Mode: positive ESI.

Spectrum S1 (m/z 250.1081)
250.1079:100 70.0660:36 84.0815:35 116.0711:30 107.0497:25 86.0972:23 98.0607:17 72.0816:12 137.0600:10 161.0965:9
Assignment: Ion formula probably C13H16NO4+. Confidence 0.60. Observed at 7.4 min.
Peaks: 70.0660 C4H8N+; 72.0816 C4H10N+; 84.0815 C5H10N+; 86.0972 C5H12N+; 98.0607 C5H8NO+; 107.0497 C7H7O+; 116.0711 C5H10NO2+; 137.0600 C8H9O2+; 161.0965 C11H13O+ (C2H3NO3 lost); 250.1079 C13H16NO4+ (precursor)

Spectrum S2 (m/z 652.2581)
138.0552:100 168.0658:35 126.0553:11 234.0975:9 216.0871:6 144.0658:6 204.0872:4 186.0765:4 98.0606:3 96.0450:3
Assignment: No annotation. Observed at 7.4 min.

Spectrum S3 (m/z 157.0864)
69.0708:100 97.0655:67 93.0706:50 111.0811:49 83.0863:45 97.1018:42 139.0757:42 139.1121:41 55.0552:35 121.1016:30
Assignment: Ion formula C8H13O3+; adduct and structure open. Confidence 0.99. Observed at 7.5 min.
Peaks: 55.0552 C4H7+; 69.0708 C5H9+ (C3H4O3 lost); 83.0863 C6H11+ (C2H2O3 lost); 93.0706 C7H9+ (CH2O2 + H2O lost); 97.0655 C6H9O+ (C2H4O2 lost); 111.0811 C7H11O+ (CH2O2 lost); 139.0757 C8H11O2+ (H2O lost)

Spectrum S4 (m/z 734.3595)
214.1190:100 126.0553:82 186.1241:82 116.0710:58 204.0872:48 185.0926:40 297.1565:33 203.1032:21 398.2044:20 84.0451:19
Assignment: C30H52N7O14+; most likely C30H51N7O14 as [M+H]+. No structure assigned. Class: Carboxylic acids and derivatives. Confidence 0.93. Observed at 7.6 min.
Peaks: 84.0451 C4H6NO+; 116.0710 C5H10NO2+; 126.0553 C6H8NO2+; 185.0926 C8H13N2O3+; 186.1241 C8H16N3O2+; 203.1032 C8H15N2O4+; 204.0872 C8H14NO5+; 214.1190 C9H16N3O3+

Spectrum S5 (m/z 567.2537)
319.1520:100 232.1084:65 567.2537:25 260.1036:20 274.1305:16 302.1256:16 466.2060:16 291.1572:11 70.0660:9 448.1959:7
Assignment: No annotation. Observed at 7.6 min.

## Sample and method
Species: Mus musculus
Mass spectrometer: Q-Exactive
Study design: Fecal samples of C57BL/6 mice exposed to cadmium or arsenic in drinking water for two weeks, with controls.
Strain: C57BL/6
Time: 2 weeks exposure
Medium: drinking water
Material: feces
Method: nanoLC Q-Exactive positive DDA
Study: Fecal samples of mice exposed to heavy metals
